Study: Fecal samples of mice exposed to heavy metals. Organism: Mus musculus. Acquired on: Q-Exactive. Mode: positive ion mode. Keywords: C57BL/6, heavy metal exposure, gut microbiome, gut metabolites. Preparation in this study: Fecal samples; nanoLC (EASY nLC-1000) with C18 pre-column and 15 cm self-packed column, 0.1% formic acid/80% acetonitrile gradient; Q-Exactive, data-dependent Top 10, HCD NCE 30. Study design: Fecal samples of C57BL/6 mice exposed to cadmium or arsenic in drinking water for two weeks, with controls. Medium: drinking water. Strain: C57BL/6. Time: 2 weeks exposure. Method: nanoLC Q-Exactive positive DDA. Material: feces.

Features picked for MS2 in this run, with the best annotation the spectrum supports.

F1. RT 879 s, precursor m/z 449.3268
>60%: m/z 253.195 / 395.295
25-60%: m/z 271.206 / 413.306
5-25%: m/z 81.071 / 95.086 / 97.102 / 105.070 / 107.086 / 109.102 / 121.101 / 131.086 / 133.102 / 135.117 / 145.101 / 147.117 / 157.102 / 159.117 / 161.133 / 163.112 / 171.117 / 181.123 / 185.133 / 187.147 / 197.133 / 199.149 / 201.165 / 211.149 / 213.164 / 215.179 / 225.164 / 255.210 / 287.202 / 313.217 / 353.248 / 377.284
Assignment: Level 3: related to the [M+H-H2O]+ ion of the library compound, CC(CCC(O)CCO)C1CCC2C3C(O)CC4CC(O)CCC4(C)C3CC(O)C12C, with +CO (+27.9949 Da). (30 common, 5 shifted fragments) That gives C27H45O5+. Treat the relationship as a lead only.
Fragment ions: 95.086 = C7H11+; 105.070 = C8H9+; 107.086 = C8H11+; 109.102 = C8H13+; 121.101 = C9H13+; 131.086 = C10H11+; 133.102 = C10H13+; 135.117 = C10H15+; 145.101 = C11H13+; 147.117 = C11H15+; 157.102 = C12H13+; 159.117 = C12H15+; 161.133 = C12H17+; 163.112 = C11H15O+; 171.117 = C13H15+; 185.133 = C14H17+; 197.133 = C15H17+; 199.149 = C15H19+; 201.165 = C15H21+; 211.149 = C16H19+; 213.164 = C16H21+; 215.179 = C16H23+; 225.164 = C17H21+; 271.206 = C19H27O+; 287.202 = C19H27O2+; 377.284 = C27H37O+ (H8O4 lost); 395.295 = C27H39O2+ (3 H2O lost); 413.306 = C27H41O3+ (2 H2O lost)

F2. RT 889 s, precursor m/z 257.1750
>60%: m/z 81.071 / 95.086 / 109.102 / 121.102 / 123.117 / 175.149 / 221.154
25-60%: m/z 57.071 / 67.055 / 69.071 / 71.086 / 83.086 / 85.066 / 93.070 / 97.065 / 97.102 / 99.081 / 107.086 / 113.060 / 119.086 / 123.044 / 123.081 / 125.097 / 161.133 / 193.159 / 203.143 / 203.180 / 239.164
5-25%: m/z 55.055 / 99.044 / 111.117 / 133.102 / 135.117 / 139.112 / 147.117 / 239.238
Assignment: Level 3: related to the [M+H]+ ion of Acaranoic acid, CCCCCCCCCCC1CC(C(=O)O)C(C)C(=O)O1, with -C3H6 (-42.0470 Da). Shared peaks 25, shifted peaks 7. Formula C14H24O4, [M+H]+. Treat the relationship as a lead only.
Fragment ions: 55.055 = C4H7+; 57.071 = C4H9+; 67.055 = C5H7+; 69.071 = C5H9+; 71.086 = C5H11+; 81.071 = C6H9+; 83.086 = C6H11+; 93.070 = C7H9+; 95.086 = C7H11+; 97.102 = C7H13+; 107.086 = C8H11+; 109.102 = C8H13+; 111.117 = C8H15+; 119.086 = C9H11+; 121.102 = C9H13+; 123.044 = C7H7O2+; 123.081 = C8H11O+; 123.117 = C9H15+; 125.097 = C8H13O+; 133.102 = C10H13+; 135.117 = C10H15+; 147.117 = C11H15+; 161.133 = C12H17+ (C2H8O4 lost); 175.149 = C13H19+ (CH6O4 lost); 193.159 = C13H21O+ (CH2O2 + H2O lost); 203.143 = C14H19O+ (3 H2O lost); 221.154 = C14H21O2+ (2 H2O lost); 239.164 = C14H23O3+ (H2O lost)

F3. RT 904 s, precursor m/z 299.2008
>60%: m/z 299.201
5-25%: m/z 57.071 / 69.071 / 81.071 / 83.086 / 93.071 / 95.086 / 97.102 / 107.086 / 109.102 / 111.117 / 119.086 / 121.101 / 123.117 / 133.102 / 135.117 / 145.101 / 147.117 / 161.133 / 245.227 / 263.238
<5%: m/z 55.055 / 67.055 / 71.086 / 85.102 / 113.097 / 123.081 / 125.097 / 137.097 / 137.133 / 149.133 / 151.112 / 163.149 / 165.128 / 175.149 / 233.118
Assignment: The ion is C20H27O2+. (p = 1.00).
Fragment ions: 55.055 = C4H7+; 57.071 = C4H9+; 67.055 = C5H7+; 69.071 = C5H9+; 71.086 = C5H11+; 81.071 = C6H9+; 83.086 = C6H11+; 85.102 = C6H13+; 93.071 = C7H9+; 95.086 = C7H11+; 97.102 = C7H13+; 107.086 = C8H11+; 109.102 = C8H13+; 111.117 = C8H15+; 113.097 = C7H13O+; 119.086 = C9H11+; 121.101 = C9H13+; 123.081 = C8H11O+; 123.117 = C9H15+; 125.097 = C8H13O+; 133.102 = C10H13+; 135.117 = C10H15+; 137.097 = C9H13O+; 137.133 = C10H17+; 145.101 = C11H13+; 147.117 = C11H15+; 149.133 = C11H17+; 151.112 = C10H15O+; 161.133 = C12H17+; 163.149 = C12H19+; 165.128 = C11H17O+; 175.149 = C13H19+; 299.201 = precursor

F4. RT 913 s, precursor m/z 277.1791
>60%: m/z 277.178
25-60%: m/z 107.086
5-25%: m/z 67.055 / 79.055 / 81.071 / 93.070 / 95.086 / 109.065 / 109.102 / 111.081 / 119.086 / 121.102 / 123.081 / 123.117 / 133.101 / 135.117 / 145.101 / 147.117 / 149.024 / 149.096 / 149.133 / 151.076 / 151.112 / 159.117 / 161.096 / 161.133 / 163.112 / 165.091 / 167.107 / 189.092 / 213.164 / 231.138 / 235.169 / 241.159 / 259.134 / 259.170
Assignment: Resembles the [M+H]+ spectrum of Nootkatone (C=C(C)C1CCC2=CC(=O)CC(C)C2(C)C1, m/z 219.1743); the precursor differs by +C2H2O2. (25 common, 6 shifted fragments) That gives C17H24O3 ([M+H]+). The formula is firmer than the structure.
Fragment ions: 67.055 = C5H7+; 79.055 = C6H7+; 81.071 = C6H9+; 93.070 = C7H9+; 95.086 = C7H11+; 107.086 = C8H11+; 109.065 = C7H9O+; 109.102 = C8H13+; 111.081 = C7H11O+; 119.086 = C9H11+; 121.102 = C9H13+; 123.081 = C8H11O+; 123.117 = C9H15+; 133.101 = C10H13+; 135.117 = C10H15+; 145.101 = C11H13+; 147.117 = C11H15+; 149.096 = C10H13O+; 149.133 = C11H17+; 151.076 = C9H11O2+; 151.112 = C10H15O+; 159.117 = C12H15+; 161.133 = C12H17+; 163.112 = C11H15O+; 165.091 = C10H13O2+; 167.107 = C10H15O2+; 189.092 = C12H13O2+ (C5H12O lost); 231.138 = C15H19O2+ (C2H6O lost); 259.170 = C17H23O2+ (H2O lost); 277.178 = precursor

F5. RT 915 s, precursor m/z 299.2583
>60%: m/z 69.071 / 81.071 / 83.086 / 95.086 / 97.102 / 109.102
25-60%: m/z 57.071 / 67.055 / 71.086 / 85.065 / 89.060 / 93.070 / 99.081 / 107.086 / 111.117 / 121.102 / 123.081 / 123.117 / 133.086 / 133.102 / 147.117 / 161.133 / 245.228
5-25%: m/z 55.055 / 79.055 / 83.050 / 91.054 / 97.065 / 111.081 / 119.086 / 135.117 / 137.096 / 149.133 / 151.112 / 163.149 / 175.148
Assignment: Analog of FA 18:2; mass difference +18.0106, +H2O. (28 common, 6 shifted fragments) Ion formula C18H35O3+. Suggests water added: a hydrated form, or a less dehydrated ion of the same compound. The scaffold is a hypothesis.
Fragment ions: 55.055 = C4H7+; 57.071 = C4H9+; 67.055 = C5H7+; 69.071 = C5H9+; 71.086 = C5H11+; 79.055 = C6H7+; 81.071 = C6H9+; 83.050 = C5H7O+; 83.086 = C6H11+; 85.065 = C5H9O+; 91.054 = C7H7+; 93.070 = C7H9+; 95.086 = C7H11+; 97.065 = C6H9O+; 97.102 = C7H13+; 99.081 = C6H11O+; 107.086 = C8H11+; 109.102 = C8H13+; 111.081 = C7H11O+; 111.117 = C8H15+; 119.086 = C9H11+; 121.102 = C9H13+; 123.081 = C8H11O+; 123.117 = C9H15+; 133.102 = C10H13+; 135.117 = C10H15+; 137.096 = C9H13O+; 147.117 = C11H15+; 149.133 = C11H17+; 151.112 = C10H15O+; 161.133 = C12H17+

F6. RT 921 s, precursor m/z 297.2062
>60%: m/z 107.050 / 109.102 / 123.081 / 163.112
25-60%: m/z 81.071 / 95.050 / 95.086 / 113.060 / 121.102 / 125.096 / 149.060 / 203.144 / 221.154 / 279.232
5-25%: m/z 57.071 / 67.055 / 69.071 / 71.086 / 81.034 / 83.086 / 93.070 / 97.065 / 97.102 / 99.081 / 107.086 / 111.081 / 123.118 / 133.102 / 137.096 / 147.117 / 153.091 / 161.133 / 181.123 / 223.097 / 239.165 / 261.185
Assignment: Best ion formula, uncertain: C17H29O4+. (p = 0.63).
Fragment ions: 57.071 = C4H9+; 67.055 = C5H7+; 69.071 = C5H9+; 71.086 = C5H11+; 81.034 = C5H5O+; 81.071 = C6H9+; 83.086 = C6H11+; 93.070 = C7H9+; 95.050 = C6H7O+; 95.086 = C7H11+; 97.065 = C6H9O+; 97.102 = C7H13+; 99.081 = C6H11O+; 107.050 = C7H7O+; 107.086 = C8H11+; 109.102 = C8H13+; 111.081 = C7H11O+; 113.060 = C6H9O2+; 121.102 = C9H13+; 123.081 = C8H11O+; 123.118 = C9H15+; 125.096 = C8H13O+; 133.102 = C10H13+; 137.096 = C9H13O+; 147.117 = C11H15+; 149.060 = C9H9O2+; 153.091 = C9H13O2+; 161.133 = C12H17+; 163.112 = C11H15O+; 181.123 = C11H17O2+; 203.144 = C14H19O+ (C3H10O3 lost); 221.154 = C14H21O2+ (C3H8O2 lost); 239.165 = C14H23O3+ (C3H6O lost); 261.185 = C17H25O2+ (2 H2O lost)

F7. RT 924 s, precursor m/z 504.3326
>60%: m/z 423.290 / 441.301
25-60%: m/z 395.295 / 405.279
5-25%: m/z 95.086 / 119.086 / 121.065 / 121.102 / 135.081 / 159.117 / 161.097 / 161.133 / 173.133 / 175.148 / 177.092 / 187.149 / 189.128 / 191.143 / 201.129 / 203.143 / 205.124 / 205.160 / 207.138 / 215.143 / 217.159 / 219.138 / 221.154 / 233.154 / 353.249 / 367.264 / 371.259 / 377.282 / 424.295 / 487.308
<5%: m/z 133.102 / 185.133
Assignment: The ion is C29H46NO6+. (p = 1.00).
Fragment ions: 95.086 = C7H11+; 119.086 = C9H11+; 121.065 = C8H9O+; 121.102 = C9H13+; 133.102 = C10H13+; 135.081 = C9H11O+; 159.117 = C12H15+; 161.097 = C11H13O+; 161.133 = C12H17+; 173.133 = C13H17+; 175.148 = C13H19+; 177.092 = C11H13O2+; 185.133 = C14H17+; 187.149 = C14H19+; 189.128 = C13H17O+; 191.143 = C13H19O+; 201.129 = C14H17O+; 203.143 = C14H19O+; 205.124 = C13H17O2+; 205.160 = C14H21O+; 207.138 = C13H19O2+; 215.143 = C15H19O+; 217.159 = C15H21O+; 219.138 = C14H19O2+; 221.154 = C14H21O2+; 233.154 = C15H21O2+; 353.249 = C24H33O2+; 367.264 = C25H35O2+; 371.259 = C24H35O3+; 395.295 = C27H39O2+; 405.279 = C28H37O2+ (CH9NO4 lost); 423.290 = C28H39O3+ (CH7NO3 lost); 441.301 = C28H41O4+ (CH5NO2 lost); 487.308 = C29H43O6+ (NH3 lost)

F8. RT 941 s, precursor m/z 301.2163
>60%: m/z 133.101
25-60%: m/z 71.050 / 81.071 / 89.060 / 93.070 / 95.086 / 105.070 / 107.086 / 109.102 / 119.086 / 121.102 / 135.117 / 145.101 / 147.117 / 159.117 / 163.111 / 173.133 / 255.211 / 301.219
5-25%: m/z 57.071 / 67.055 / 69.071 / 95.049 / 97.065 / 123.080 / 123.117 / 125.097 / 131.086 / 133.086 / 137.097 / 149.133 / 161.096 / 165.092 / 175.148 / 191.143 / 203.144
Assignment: The ion is C20H29O2+. (p = 1.00).
Fragment ions: 57.071 = C4H9+; 67.055 = C5H7+; 69.071 = C5H9+; 71.050 = C4H7O+; 81.071 = C6H9+; 93.070 = C7H9+; 95.049 = C6H7O+; 95.086 = C7H11+; 97.065 = C6H9O+; 105.070 = C8H9+; 107.086 = C8H11+; 109.102 = C8H13+; 119.086 = C9H11+; 121.102 = C9H13+; 123.080 = C8H11O+; 123.117 = C9H15+; 125.097 = C8H13O+; 131.086 = C10H11+; 133.101 = C10H13+; 135.117 = C10H15+; 137.097 = C9H13O+; 145.101 = C11H13+; 147.117 = C11H15+; 149.133 = C11H17+; 159.117 = C12H15+; 161.096 = C11H13O+; 163.111 = C11H15O+; 165.092 = C10H13O2+; 173.133 = C13H17+; 175.148 = C13H19+; 191.143 = C13H19O+; 203.144 = C14H19O+ (C6H10O lost); 255.211 = C19H27+ (CH2O2 lost); 301.219 = precursor

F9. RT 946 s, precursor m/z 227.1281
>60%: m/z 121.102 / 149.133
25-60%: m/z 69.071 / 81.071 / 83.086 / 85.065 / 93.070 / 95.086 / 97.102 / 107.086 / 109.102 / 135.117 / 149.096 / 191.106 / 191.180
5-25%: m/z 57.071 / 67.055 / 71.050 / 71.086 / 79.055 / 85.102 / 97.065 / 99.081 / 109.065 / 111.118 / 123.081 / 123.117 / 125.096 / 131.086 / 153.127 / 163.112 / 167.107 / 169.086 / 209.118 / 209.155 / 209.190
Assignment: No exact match. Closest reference: Dodecanedioic acid, O=C(O)CCCCCCCCCCC(=O)O ([M+H-H2O]+ 213.1485), shifted by +13.9793 (+O -H2). 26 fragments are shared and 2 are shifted. Ion formula C12H19O4+. The formula is firmer than the structure.
Fragment ions: 57.071 = C4H9+; 67.055 = C5H7+; 69.071 = C5H9+; 71.050 = C4H7O+; 71.086 = C5H11+; 79.055 = C6H7+; 81.071 = C6H9+; 83.086 = C6H11+; 85.065 = C5H9O+; 85.102 = C6H13+; 93.070 = C7H9+; 95.086 = C7H11+; 97.065 = C6H9O+; 97.102 = C7H13+; 99.081 = C6H11O+; 107.086 = C8H11+; 109.065 = C7H9O+; 109.102 = C8H13+; 121.102 = C9H13+; 123.081 = C8H11O+; 123.117 = C9H15+; 125.096 = C8H13O+; 131.086 = C10H11+ (C2H8O4 lost); 135.117 = C10H15+ (C2H4O4 lost); 149.096 = C10H13O+ (C2H6O3 lost); 149.133 = C11H17+ (CH2O4 lost); 163.112 = C11H15O+ (CH2O2 + H2O lost)

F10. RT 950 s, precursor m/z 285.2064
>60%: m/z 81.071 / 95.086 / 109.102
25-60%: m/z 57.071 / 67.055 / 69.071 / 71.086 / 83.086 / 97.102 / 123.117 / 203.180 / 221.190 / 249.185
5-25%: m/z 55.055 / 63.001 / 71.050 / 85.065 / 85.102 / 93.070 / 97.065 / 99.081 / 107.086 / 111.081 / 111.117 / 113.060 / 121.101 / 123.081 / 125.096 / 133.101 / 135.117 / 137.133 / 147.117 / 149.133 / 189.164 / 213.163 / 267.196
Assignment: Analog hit: Nephrosteranic acid | CCCCCCCCCCCC1OC(=O)C(C)C1C(=O)O | [M+H]+ | delta -14.0157 | -CH2. 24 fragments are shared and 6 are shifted. Ion C16H29O4+, neutral C16H28O4. Suggests one CH2 fewer (demethylated form or lower homolog). The scaffold is a hypothesis.
Fragment ions: 55.055 = C4H7+; 57.071 = C4H9+; 67.055 = C5H7+; 69.071 = C5H9+; 71.086 = C5H11+; 81.071 = C6H9+; 83.086 = C6H11+; 93.070 = C7H9+; 95.086 = C7H11+; 97.065 = C6H9O+; 97.102 = C7H13+; 107.086 = C8H11+; 109.102 = C8H13+; 111.081 = C7H11O+; 121.101 = C9H13+; 123.081 = C8H11O+; 123.117 = C9H15+; 133.101 = C10H13+; 135.117 = C10H15+; 137.133 = C10H17+; 147.117 = C11H15+; 149.133 = C11H17+; 189.164 = C14H21+ (C2H8O4 lost); 203.180 = C15H23+ (CH6O4 lost); 221.190 = C15H25O+ (CH2O2 + H2O lost); 249.185 = C16H25O2+ (2 H2O lost); 267.196 = C16H27O3+ (H2O lost)

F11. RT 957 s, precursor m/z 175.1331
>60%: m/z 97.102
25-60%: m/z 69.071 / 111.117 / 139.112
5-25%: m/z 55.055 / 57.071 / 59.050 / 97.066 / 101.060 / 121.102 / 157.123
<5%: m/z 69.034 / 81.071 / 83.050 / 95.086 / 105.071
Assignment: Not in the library, but it fragments like Allyl hexanoate (C=CCOC(=O)CCCCC) offset by +18.0106 = +H2O. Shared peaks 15, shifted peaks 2. That gives C9H19O3+. The formula is firmer than the structure.
Fragment ions: 55.055 = C4H7+; 57.071 = C4H9+; 59.050 = C3H7O+; 69.034 = C4H5O+; 69.071 = C5H9+; 81.071 = C6H9+ (C3H10O3 lost); 83.050 = C5H7O+ (C4H12O2 lost); 95.086 = C7H11+ (C2H8O3 lost); 97.066 = C6H9O+ (C3H10O2 lost); 97.102 = C7H13+ (C2H6O3 lost); 101.060 = C5H9O2+ (C4H10O lost); 105.071 = C8H9+ (CH10O3 lost); 111.117 = C8H15+ (CH2O2 + H2O lost); 121.102 = C9H13+ (3 H2O lost); 139.112 = C9H15O+ (2 H2O lost); 157.123 = C9H17O2+ (H2O lost)

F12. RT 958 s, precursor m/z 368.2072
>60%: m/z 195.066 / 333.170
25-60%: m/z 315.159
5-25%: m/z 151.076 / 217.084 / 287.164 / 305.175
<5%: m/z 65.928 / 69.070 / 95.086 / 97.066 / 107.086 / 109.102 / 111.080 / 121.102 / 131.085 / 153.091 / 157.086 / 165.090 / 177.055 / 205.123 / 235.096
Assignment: Ion C19H30NO6+, likely [M+NH4]+ of C19H26O6; structure open. (p = 0.97).
Fragment ions: 95.086 = C7H11+; 121.102 = C9H13+; 151.076 = C9H11O2+; 195.066 = C10H11O4+; 205.123 = C13H17O2+; 287.164 = C18H23O3+ (CH7NO3 lost); 305.175 = C18H25O4+ (CH5NO2 lost); 315.159 = C19H23O4+ (2 H2O + NH3 lost); 333.170 = C19H25O5+ (H2O + NH3 lost)

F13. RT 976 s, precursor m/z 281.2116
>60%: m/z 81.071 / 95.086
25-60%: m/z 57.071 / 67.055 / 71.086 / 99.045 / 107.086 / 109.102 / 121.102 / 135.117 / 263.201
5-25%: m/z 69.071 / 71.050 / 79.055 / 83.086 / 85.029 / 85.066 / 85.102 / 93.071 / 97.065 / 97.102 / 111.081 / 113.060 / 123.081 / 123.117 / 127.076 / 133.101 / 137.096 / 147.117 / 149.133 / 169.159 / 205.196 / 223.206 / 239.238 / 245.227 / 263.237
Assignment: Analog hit: FA 16:1 | [M+H-H2O]+ | delta +43.9898 | +CO2. 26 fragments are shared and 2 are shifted. Ion formula C17H29O3+. The link is tentative.
Fragment ions: 57.071 = C4H9+; 67.055 = C5H7+; 69.071 = C5H9+; 71.050 = C4H7O+; 71.086 = C5H11+; 79.055 = C6H7+; 81.071 = C6H9+; 83.086 = C6H11+; 85.066 = C5H9O+; 85.102 = C6H13+; 93.071 = C7H9+; 95.086 = C7H11+; 97.065 = C6H9O+; 97.102 = C7H13+; 99.045 = C5H7O2+; 107.086 = C8H11+; 109.102 = C8H13+; 111.081 = C7H11O+; 113.060 = C6H9O2+; 121.102 = C9H13+; 123.081 = C8H11O+; 123.117 = C9H15+; 127.076 = C7H11O2+; 133.101 = C10H13+; 135.117 = C10H15+; 149.133 = C11H17+; 263.201 = C17H27O2+ (H2O lost)

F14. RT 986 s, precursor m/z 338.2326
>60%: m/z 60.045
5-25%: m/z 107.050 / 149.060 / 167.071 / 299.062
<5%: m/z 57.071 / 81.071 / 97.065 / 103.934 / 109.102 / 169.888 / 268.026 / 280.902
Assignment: The ion is C19H32NO4+. (p = 0.98).
Fragment ions: 60.045 = C2H6NO+; 107.050 = C7H7O+; 149.060 = C9H9O2+; 167.071 = C9H11O3+

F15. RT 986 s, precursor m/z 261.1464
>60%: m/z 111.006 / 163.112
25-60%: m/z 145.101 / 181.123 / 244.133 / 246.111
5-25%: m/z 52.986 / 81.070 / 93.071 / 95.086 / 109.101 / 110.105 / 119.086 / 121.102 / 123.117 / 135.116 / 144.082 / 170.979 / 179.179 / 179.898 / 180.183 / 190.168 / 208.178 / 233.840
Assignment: The ion is C14H22NaO3+. This ion alone may not settle the call. (p = 0.95).
Fragment ions: 81.070 = C6H9+; 93.071 = C7H9+; 95.086 = C7H11+; 109.101 = C8H13+; 111.006 = C3H4NaO3+; 119.086 = C9H11+; 121.102 = C9H13+; 123.117 = C9H15+; 145.101 = C11H13+; 163.112 = C11H15O+ (C3H7NaO2 lost); 181.123 = C11H17O2+ (C3H5NaO lost)

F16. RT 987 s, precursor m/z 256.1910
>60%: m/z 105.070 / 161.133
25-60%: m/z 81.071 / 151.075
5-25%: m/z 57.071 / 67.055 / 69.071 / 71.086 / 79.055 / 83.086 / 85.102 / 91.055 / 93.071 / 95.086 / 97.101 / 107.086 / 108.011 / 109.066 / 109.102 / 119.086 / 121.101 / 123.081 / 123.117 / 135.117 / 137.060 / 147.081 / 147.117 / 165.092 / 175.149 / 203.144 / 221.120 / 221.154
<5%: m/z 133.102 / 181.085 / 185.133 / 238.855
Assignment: Ion C14H26NO3+, likely [M+NH4]+ of C14H22O3; structure open. (p = 0.99).
Fragment ions: 57.071 = C4H9+; 67.055 = C5H7+; 69.071 = C5H9+; 71.086 = C5H11+; 79.055 = C6H7+; 81.071 = C6H9+; 83.086 = C6H11+; 85.102 = C6H13+; 91.055 = C7H7+; 93.071 = C7H9+; 95.086 = C7H11+; 97.101 = C7H13+; 105.070 = C8H9+; 107.086 = C8H11+; 109.066 = C7H9O+; 109.102 = C8H13+; 119.086 = C9H11+; 121.101 = C9H13+; 123.081 = C8H11O+; 123.117 = C9H15+; 133.102 = C10H13+; 135.117 = C10H15+; 137.060 = C8H9O2+; 147.117 = C11H15+; 161.133 = C12H17+ (C2H9NO3 lost); 175.149 = C13H19+ (CH7NO3 lost); 185.133 = C14H17+ (H9NO3 lost); 203.144 = C14H19O+ (2 H2O + NH3 lost); 221.154 = C14H21O2+ (H2O + NH3 lost)

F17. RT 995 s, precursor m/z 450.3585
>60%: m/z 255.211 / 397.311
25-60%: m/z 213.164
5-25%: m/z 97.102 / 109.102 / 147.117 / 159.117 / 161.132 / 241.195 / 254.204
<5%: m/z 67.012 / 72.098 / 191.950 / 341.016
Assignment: The ion is C27H48NO4+. Likely class: Steroids and steroid derivatives. (p = 0.97).
Fragment ions: 97.102 = C7H13+; 109.102 = C8H13+; 147.117 = C11H15+; 159.117 = C12H15+; 161.132 = C12H17+; 213.164 = C16H21+; 241.195 = C18H25+; 397.311 = C27H41O2+ (2 H2O + NH3 lost)
Possible structures for C27H44O4 [M+NH4]+ (probability): 3beta,7alpha-Dihydroxy-5-cholestenoate, CC(CCCC(C)C1CCC2C3C(O)C=C4CC(O)CCC4(C)C3CCC12C)C(=O)O (0.05); 3beta,4beta-dihydroxycholest-5-en-26-oate, CC(CCCC(C)C1CCC2C3CC=C4C(O)C(O)CCC4(C)C3CCC12C)C(=O)O (0.04); 3alpha,12alpha-Dihydroxy-5beta-cholest-24-en-26-oic acid, CC(=CCCC(C)C1CCC2C3CCC4CC(O)CCC4(C)C3CC(O)C12C)C(=O)O (0.04); something else (0.87)

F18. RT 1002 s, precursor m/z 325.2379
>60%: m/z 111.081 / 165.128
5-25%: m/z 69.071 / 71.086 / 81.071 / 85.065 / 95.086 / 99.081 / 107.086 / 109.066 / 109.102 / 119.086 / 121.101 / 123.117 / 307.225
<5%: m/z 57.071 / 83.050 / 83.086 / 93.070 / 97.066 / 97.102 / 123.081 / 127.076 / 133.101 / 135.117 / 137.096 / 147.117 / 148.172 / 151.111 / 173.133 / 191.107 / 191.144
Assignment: Ion C19H33O4+, likely [M+H]+ of C19H32O4; structure open. (p = 0.82).
Fragment ions: 57.071 = C4H9+; 69.071 = C5H9+; 71.086 = C5H11+; 81.071 = C6H9+; 85.065 = C5H9O+; 95.086 = C7H11+; 97.066 = C6H9O+; 99.081 = C6H11O+; 107.086 = C8H11+; 109.066 = C7H9O+; 109.102 = C8H13+; 111.081 = C7H11O+; 119.086 = C9H11+; 121.101 = C9H13+; 123.081 = C8H11O+; 123.117 = C9H15+; 147.117 = C11H15+; 165.128 = C11H17O+; 173.133 = C13H17+; 191.144 = C13H19O+
